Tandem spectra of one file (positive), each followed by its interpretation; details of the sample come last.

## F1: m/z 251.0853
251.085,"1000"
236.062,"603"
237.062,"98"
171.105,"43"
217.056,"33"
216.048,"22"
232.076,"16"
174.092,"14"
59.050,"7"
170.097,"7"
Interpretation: Dansylamide, CN(C)c1cccc2c(S(N)(=O)=O)cccc12 or a close isomer (C12H14N2O2S, [M+H]+). Likely class: Naphthalenes. tR 39.2 min.
Annotated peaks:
  m/z 236.062 C11H12N2O2S+•
  m/z 251.085 precursor
Candidates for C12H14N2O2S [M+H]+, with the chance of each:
  48% Dansylamide, CN(C)c1cccc2c(S(N)(=O)=O)cccc12
  52% not listed

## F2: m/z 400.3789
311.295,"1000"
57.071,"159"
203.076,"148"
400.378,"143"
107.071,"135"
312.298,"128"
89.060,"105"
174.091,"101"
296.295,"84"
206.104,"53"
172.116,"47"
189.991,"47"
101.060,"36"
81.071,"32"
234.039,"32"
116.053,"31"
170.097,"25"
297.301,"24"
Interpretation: Composition C24H50NO3+; not identified further. tR 39.2 min.
Annotated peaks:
  m/z 57.071 C4H9+
  m/z 107.071 C4H11O3+
  m/z 311.295 C20H39O2+ loss of C4H11NO
  m/z 400.378 precursor
Candidates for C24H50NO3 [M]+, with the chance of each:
  37% 2-hydroxyethyl-dimethyl-(2-octadecanoyloxyethyl)azanium, CCCCCCCCCCCCCCCCCC(=O)OCC[N+](C)(C)CCO
  63% not listed

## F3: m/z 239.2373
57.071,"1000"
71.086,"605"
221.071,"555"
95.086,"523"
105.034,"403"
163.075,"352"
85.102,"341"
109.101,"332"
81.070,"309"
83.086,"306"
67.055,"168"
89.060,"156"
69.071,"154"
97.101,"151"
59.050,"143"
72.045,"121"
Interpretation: Composition C16H31O+; not identified further. Likely class: Fatty Acyls. tR 39.3 min.
Annotated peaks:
  m/z 57.071 C4H9+
  m/z 59.050 C3H7O+
  m/z 67.055 C5H7+
  m/z 69.071 C5H9+
  m/z 71.086 C5H11+
  m/z 81.070 C6H9+
  m/z 83.086 C6H11+
  m/z 85.102 C6H13+
  m/z 95.086 C7H11+
  m/z 97.101 C7H13+
  m/z 109.101 C8H13+

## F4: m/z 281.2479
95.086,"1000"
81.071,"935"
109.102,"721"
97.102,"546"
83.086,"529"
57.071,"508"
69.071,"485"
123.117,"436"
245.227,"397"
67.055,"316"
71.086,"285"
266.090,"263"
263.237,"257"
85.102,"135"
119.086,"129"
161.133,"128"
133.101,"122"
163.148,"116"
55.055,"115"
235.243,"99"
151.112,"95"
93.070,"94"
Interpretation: Composition C18H33O2+; not identified further. tR 39.3 min.
Annotated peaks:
  m/z 55.055 C4H7+
  m/z 57.071 C4H9+
  m/z 67.055 C5H7+
  m/z 69.071 C5H9+
  m/z 71.086 C5H11+
  m/z 81.071 C6H9+
  m/z 83.086 C6H11+
  m/z 85.102 C6H13+
  m/z 93.070 C7H9+
  m/z 95.086 C7H11+
  m/z 97.102 C7H13+
  m/z 109.102 C8H13+
  m/z 119.086 C9H11+
  m/z 123.117 C9H15+
  m/z 133.101 C10H13+
  m/z 151.112 C10H15O+
  m/z 163.148 C12H19+
  m/z 235.243 C17H31+ loss of CH2O2
  m/z 245.227 C18H29+ loss of 2 H2O
  m/z 263.237 C18H31O+ loss of H2O

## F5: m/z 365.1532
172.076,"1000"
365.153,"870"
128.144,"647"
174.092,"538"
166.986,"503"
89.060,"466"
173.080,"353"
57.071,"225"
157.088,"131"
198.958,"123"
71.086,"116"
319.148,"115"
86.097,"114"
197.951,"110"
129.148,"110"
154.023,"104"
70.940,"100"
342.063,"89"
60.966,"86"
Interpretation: Ion C18H25N2O4S+, likely [M+H]+ of C18H24N2O4S; structure open. tR 39.4 min.
Annotated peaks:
  m/z 57.071 C4H9+
  m/z 71.086 C5H11+
  m/z 86.097 C5H12N+
  m/z 128.144 C8H18N+
  m/z 172.076 C11H10NO+
  m/z 319.148 C17H23N2O2S+ loss of CH2O2
  m/z 365.153 precursor
Candidates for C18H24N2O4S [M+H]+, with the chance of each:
  9% CC(C)CC(NS(=O)(=O)c1cccc2c(N(C)C)cccc12)C(=O)O
  7% CCC(C)C(NS(=O)(=O)c1cccc2c(N(C)C)cccc12)C(=O)O
  84% not listed

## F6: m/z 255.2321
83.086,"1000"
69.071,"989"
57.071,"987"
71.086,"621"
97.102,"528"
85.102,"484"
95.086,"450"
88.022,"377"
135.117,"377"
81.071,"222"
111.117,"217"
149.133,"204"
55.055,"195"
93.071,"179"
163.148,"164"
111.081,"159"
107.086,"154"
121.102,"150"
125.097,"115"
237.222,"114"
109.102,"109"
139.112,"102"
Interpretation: Composition C16H31O2+; not identified further. Likely class: Fatty Acyls. tR 39.4 min.
Annotated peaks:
  m/z 55.055 C4H7+
  m/z 57.071 C4H9+
  m/z 69.071 C5H9+
  m/z 71.086 C5H11+
  m/z 81.071 C6H9+
  m/z 83.086 C6H11+
  m/z 85.102 C6H13+
  m/z 93.071 C7H9+
  m/z 95.086 C7H11+
  m/z 97.102 C7H13+
  m/z 107.086 C8H11+
  m/z 109.102 C8H13+
  m/z 111.081 C7H11O+
  m/z 111.117 C8H15+
  m/z 121.102 C9H13+
  m/z 125.097 C8H13O+
  m/z 135.117 C10H15+
  m/z 139.112 C9H15O+
  m/z 237.222 C16H29O+ loss of H2O

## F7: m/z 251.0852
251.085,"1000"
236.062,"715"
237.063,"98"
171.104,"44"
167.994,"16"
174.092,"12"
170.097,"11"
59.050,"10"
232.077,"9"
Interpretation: Dansylamide, CN(C)c1cccc2c(S(N)(=O)=O)cccc12 or a close isomer (C12H14N2O2S, [M+H]+). Likely class: Naphthalenes. tR 39.7 min.
Annotated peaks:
  m/z 236.062 C11H12N2O2S+•
  m/z 251.085 precursor
Candidates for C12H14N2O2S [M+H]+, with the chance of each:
  48% Dansylamide, CN(C)c1cccc2c(S(N)(=O)=O)cccc12
  52% not listed

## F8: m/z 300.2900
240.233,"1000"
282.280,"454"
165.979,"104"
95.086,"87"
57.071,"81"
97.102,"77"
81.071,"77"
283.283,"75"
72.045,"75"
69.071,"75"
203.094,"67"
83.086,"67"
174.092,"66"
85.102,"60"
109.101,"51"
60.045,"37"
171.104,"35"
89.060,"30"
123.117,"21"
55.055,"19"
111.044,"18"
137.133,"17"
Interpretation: Ion C18H38NO2+, likely [M+H]+ of C18H37NO2; structure open. tR 39.8 min.
Annotated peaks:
  m/z 57.071 C4H9+
  m/z 69.071 C5H9+
  m/z 72.045 C3H6NO+
  m/z 81.071 C6H9+
  m/z 83.086 C6H11+
  m/z 85.102 C6H13+
  m/z 95.086 C7H11+
  m/z 97.102 C7H13+
  m/z 109.101 C8H13+
  m/z 240.233 C15H30NO+ loss of C3H8O
  m/z 282.280 C18H36NO+ loss of H2O

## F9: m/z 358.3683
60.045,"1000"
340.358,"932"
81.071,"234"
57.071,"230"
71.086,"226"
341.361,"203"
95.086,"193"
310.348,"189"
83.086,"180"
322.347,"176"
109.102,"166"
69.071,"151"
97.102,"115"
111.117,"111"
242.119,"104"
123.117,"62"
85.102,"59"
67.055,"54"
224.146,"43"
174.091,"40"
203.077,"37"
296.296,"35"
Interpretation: Ion C22H48NO2+, likely [M+H]+ of C22H47NO2; structure open. tR 39.8 min.
Annotated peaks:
  m/z 57.071 C4H9+
  m/z 60.045 C2H6NO+
  m/z 67.055 C5H7+
  m/z 69.071 C5H9+
  m/z 71.086 C5H11+
  m/z 81.071 C6H9+
  m/z 83.086 C6H11+
  m/z 85.102 C6H13+
  m/z 95.086 C7H11+
  m/z 97.102 C7H13+
  m/z 109.102 C8H13+
  m/z 111.117 C8H15+
  m/z 123.117 C9H15+
  m/z 310.348 C21H44N+ loss of CH4O2
  m/z 340.358 C22H46NO+ loss of H2O

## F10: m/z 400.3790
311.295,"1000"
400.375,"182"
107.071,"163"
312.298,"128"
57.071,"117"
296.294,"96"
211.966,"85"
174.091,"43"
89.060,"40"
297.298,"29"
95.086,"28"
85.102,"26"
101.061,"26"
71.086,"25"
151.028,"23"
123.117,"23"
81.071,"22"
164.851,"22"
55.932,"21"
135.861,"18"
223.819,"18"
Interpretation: Composition C24H50NO3+; not identified further. tR 39.8 min.
Annotated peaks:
  m/z 57.071 C4H9+
  m/z 107.071 C4H11O3+
  m/z 311.295 C20H39O2+ loss of C4H11NO
Candidates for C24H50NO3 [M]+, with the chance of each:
  37% 2-hydroxyethyl-dimethyl-(2-octadecanoyloxyethyl)azanium, CCCCCCCCCCCCCCCCCC(=O)OCC[N+](C)(C)CCO
  63% not listed

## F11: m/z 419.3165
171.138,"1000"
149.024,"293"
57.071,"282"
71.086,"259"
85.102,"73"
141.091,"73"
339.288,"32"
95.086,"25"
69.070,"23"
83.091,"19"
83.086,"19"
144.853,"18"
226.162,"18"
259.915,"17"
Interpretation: Composition C26H43O4+; not identified further. Likely class: Benzene and substituted derivatives. tR 39.9 min.
Annotated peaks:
  m/z 57.071 C4H9+
  m/z 71.086 C5H11+
  m/z 85.102 C6H13+
  m/z 141.091 C8H13O2+
  m/z 149.024 C8H5O3+
  m/z 171.138 C10H19O2+

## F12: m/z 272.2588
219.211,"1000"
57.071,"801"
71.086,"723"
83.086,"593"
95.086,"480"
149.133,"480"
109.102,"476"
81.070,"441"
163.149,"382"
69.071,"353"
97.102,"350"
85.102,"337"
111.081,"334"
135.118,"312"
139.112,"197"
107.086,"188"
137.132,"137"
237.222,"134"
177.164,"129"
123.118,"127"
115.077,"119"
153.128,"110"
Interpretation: Composition C16H34NO2+; not identified further. tR 40.0 min.
Annotated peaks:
  m/z 57.071 C4H9+
  m/z 69.071 C5H9+
  m/z 71.086 C5H11+
  m/z 81.070 C6H9+
  m/z 83.086 C6H11+
  m/z 85.102 C6H13+
  m/z 95.086 C7H11+
  m/z 97.102 C7H13+
  m/z 107.086 C8H11+
  m/z 109.102 C8H13+
  m/z 111.081 C7H11O+
  m/z 115.077 C6H11O2+
  m/z 123.118 C9H15+
  m/z 135.118 C10H15+
  m/z 137.132 C10H17+
  m/z 139.112 C9H15O+
  m/z 149.133 C11H17+
  m/z 177.164 C13H21+ loss of C3H13NO2
  m/z 219.211 C16H27+ loss of 2 H2O + NH3
  m/z 237.222 C16H29O+ loss of H2O + NH3

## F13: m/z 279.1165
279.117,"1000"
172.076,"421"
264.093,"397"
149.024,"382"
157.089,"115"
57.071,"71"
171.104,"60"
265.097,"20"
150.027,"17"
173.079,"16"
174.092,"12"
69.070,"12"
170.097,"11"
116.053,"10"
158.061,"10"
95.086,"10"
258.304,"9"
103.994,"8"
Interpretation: Ion C14H19N2O2S+, likely [M+H]+ of C14H18N2O2S; structure open. tR 40.1 min.
Annotated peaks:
  m/z 57.071 C4H9+
  m/z 157.089 C11H11N+•
  m/z 172.076 C11H10NO+
  m/z 264.093 C13H16N2O2S+•
  m/z 279.117 precursor
Candidates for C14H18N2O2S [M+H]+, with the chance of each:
  21% 5-(dimethylamino)-N,N-dimethylnaphthalene-1-sulfonamide, CN(C)c1cccc2c(S(=O)(=O)N(C)C)cccc12
  17% 5-(dimethylamino)-N-ethylnaphthalene-1-sulfonamide, CCNS(=O)(=O)c1cccc2c(N(C)C)cccc12
  62% not listed

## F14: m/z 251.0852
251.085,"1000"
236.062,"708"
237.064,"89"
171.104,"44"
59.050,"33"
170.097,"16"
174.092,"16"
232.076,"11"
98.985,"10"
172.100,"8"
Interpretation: Dansylamide, CN(C)c1cccc2c(S(N)(=O)=O)cccc12 or a close isomer (C12H14N2O2S, [M+H]+). tR 40.2 min.
Annotated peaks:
  m/z 59.050 C3H7O+
  m/z 236.062 C11H12N2O2S+•
  m/z 251.085 precursor
Candidates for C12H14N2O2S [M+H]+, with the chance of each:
  48% Dansylamide, CN(C)c1cccc2c(S(N)(=O)=O)cccc12
  52% not listed

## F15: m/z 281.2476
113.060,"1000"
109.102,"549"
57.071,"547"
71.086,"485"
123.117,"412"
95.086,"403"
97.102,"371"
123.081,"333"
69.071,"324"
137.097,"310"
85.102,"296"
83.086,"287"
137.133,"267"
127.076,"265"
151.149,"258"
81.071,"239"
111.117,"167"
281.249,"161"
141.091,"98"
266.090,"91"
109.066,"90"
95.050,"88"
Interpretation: Composition C18H33O2+; not identified further. tR 40.4 min.
Annotated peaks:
  m/z 57.071 C4H9+
  m/z 69.071 C5H9+
  m/z 71.086 C5H11+
  m/z 81.071 C6H9+
  m/z 83.086 C6H11+
  m/z 85.102 C6H13+
  m/z 95.050 C6H7O+
  m/z 95.086 C7H11+
  m/z 97.102 C7H13+
  m/z 109.066 C7H9O+
  m/z 109.102 C8H13+
  m/z 111.117 C8H15+
  m/z 113.060 C6H9O2+
  m/z 123.081 C8H11O+
  m/z 123.117 C9H15+
  m/z 127.076 C7H11O2+
  m/z 137.097 C9H13O+
  m/z 137.133 C10H17+
  m/z 141.091 C8H13O2+
  m/z 151.149 C11H19+
  m/z 281.249 precursor

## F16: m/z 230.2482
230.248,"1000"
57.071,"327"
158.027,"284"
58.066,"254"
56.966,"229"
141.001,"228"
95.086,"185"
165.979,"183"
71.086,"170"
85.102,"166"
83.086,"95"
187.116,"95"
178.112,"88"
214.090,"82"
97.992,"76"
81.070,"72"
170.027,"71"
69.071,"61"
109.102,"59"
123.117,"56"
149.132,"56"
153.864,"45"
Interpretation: Composition C14H32NO+; not identified further. tR 40.7 min.
Annotated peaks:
  m/z 57.071 C4H9+
  m/z 69.071 C5H9+
  m/z 71.086 C5H11+
  m/z 81.070 C6H9+
  m/z 83.086 C6H11+
  m/z 85.102 C6H13+
  m/z 95.086 C7H11+
  m/z 109.102 C8H13+
  m/z 123.117 C9H15+
  m/z 230.248 precursor

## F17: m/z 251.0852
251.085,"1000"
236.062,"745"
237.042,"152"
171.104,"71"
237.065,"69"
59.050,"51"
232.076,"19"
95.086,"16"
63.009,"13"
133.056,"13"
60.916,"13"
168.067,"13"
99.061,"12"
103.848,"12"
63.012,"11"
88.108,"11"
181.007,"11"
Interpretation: Dansylamide, CN(C)c1cccc2c(S(N)(=O)=O)cccc12 or a close isomer (C12H14N2O2S, [M+H]+). Likely class: Naphthalenes. tR 40.8 min.
Annotated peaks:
  m/z 59.050 C3H7O+
  m/z 236.062 C11H12N2O2S+•
  m/z 251.085 precursor
Candidates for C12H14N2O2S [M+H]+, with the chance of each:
  36% Dansylamide, CN(C)c1cccc2c(S(N)(=O)=O)cccc12
  64% not listed

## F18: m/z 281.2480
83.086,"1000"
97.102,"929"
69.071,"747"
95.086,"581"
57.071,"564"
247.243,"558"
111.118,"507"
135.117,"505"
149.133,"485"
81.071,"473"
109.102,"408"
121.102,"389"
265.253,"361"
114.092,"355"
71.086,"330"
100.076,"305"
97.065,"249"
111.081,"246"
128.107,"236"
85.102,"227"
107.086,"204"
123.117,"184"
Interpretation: Composition C18H33O2+; not identified further. tR 41.1 min.
Annotated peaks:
  m/z 57.071 C4H9+
  m/z 69.071 C5H9+
  m/z 71.086 C5H11+
  m/z 81.071 C6H9+
  m/z 83.086 C6H11+
  m/z 85.102 C6H13+
  m/z 95.086 C7H11+
  m/z 97.065 C6H9O+
  m/z 97.102 C7H13+
  m/z 107.086 C8H11+
  m/z 109.102 C8H13+
  m/z 111.081 C7H11O+
  m/z 111.118 C8H15+
  m/z 121.102 C9H13+
  m/z 123.117 C9H15+
  m/z 135.117 C10H15+
  m/z 149.133 C11H17+

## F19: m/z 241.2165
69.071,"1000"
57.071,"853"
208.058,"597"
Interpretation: Composition C15H29O2+; not identified further. tR 41.2 min.
Annotated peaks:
  m/z 57.071 C4H9+
  m/z 69.071 C5H9+
Candidates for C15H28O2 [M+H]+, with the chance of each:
  25% Citronellyl valerate, CCCCC(=O)OCCC(C)CCC=C(C)C
  11% Rhodinyl isovalerate, C=C(C)CCCC(C)CCOC(=O)CC(C)C
  4% 3,7-Dimethyloct-6-enyl isovalerate, CC(C)=CCCC(C)CCOC(=O)CC(C)C
  60% not listed

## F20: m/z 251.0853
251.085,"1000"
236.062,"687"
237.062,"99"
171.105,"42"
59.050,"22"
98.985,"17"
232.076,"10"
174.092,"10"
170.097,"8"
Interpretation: Dansylamide, CN(C)c1cccc2c(S(N)(=O)=O)cccc12 or a close isomer (C12H14N2O2S, [M+H]+). tR 41.3 min.
Annotated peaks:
  m/z 236.062 C11H12N2O2S+•
  m/z 251.085 precursor
Candidates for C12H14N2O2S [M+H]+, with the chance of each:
  48% Dansylamide, CN(C)c1cccc2c(S(N)(=O)=O)cccc12
  52% not listed

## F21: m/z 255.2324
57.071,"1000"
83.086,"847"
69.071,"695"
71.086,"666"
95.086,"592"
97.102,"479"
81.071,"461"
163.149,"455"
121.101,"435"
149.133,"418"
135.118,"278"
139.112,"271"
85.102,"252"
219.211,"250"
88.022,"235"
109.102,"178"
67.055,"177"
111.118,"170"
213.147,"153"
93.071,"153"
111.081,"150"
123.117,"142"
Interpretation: Composition C16H31O2+; not identified further. Likely class: Fatty Acyls. tR 41.6 min.
Annotated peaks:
  m/z 57.071 C4H9+
  m/z 67.055 C5H7+
  m/z 69.071 C5H9+
  m/z 71.086 C5H11+
  m/z 81.071 C6H9+
  m/z 83.086 C6H11+
  m/z 85.102 C6H13+
  m/z 93.071 C7H9+
  m/z 95.086 C7H11+
  m/z 97.102 C7H13+
  m/z 109.102 C8H13+
  m/z 111.081 C7H11O+
  m/z 111.118 C8H15+
  m/z 121.101 C9H13+
  m/z 123.117 C9H15+
  m/z 135.118 C10H15+
  m/z 139.112 C9H15O+

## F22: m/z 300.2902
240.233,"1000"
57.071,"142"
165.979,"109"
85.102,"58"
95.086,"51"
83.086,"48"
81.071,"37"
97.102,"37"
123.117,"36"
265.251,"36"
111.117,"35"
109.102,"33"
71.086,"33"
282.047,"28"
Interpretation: Composition C18H38NO2+; not identified further. tR 41.8 min.
Annotated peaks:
  m/z 57.071 C4H9+
  m/z 83.086 C6H11+
  m/z 85.102 C6H13+
  m/z 95.086 C7H11+
  m/z 240.233 C15H30NO+ loss of C3H8O

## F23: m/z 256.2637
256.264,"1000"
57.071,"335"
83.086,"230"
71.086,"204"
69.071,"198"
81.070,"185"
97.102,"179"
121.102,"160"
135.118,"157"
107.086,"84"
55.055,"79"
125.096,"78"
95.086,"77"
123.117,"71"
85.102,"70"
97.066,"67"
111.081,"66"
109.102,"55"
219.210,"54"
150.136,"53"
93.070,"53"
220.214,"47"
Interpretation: Composition C16H34NO+; not identified further. tR 41.8 min.
Annotated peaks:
  m/z 55.055 C4H7+
  m/z 57.071 C4H9+
  m/z 69.071 C5H9+
  m/z 71.086 C5H11+
  m/z 81.070 C6H9+
  m/z 83.086 C6H11+
  m/z 85.102 C6H13+
  m/z 93.070 C7H9+
  m/z 95.086 C7H11+
  m/z 97.066 C6H9O+
  m/z 97.102 C7H13+
  m/z 107.086 C8H11+
  m/z 109.102 C8H13+
  m/z 111.081 C7H11O+
  m/z 121.102 C9H13+
  m/z 123.117 C9H15+
  m/z 125.096 C8H13O+
  m/z 135.118 C10H15+
  m/z 256.264 precursor

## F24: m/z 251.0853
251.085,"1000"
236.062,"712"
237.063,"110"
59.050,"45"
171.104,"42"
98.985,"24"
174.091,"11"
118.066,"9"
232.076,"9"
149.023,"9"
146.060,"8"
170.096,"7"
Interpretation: Dansylamide, CN(C)c1cccc2c(S(N)(=O)=O)cccc12 or a close isomer (C12H14N2O2S, [M+H]+). tR 41.8 min.
Annotated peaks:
  m/z 59.050 C3H7O+
  m/z 236.062 C11H12N2O2S+•
  m/z 251.085 precursor
Candidates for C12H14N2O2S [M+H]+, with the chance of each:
  48% Dansylamide, CN(C)c1cccc2c(S(N)(=O)=O)cccc12
  52% not listed

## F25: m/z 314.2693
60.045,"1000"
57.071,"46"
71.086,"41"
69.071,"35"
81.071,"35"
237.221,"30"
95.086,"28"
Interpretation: Ion C18H36NO3+, likely [M+H]+ of C18H35NO3; structure open. tR 41.8 min.
Annotated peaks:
  m/z 57.071 C4H9+
  m/z 60.045 C2H6NO+
  m/z 71.086 C5H11+
Candidates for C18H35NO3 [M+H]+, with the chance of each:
  9% Prosopinine, CCC(=O)CCCCCCCCCC1CCC(O)C(CO)N1
  7% 12-[5-hydroxy-6-(hydroxymethyl)piperidin-2-yl]dodecan-2-one, CC(=O)CCCCCCCCCCC1CCC(O)C(CO)N1
  5% 12-[5-hydroxy-6-(hydroxymethyl)piperidin-2-yl]dodecan-6-one, CCCCCC(=O)CCCCCCC1CCC(O)C(CO)N1
  79% not listed

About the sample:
Source given for the study: environmental samples
Method: amino acid targeted analysis
Material: fracking fluid
Title: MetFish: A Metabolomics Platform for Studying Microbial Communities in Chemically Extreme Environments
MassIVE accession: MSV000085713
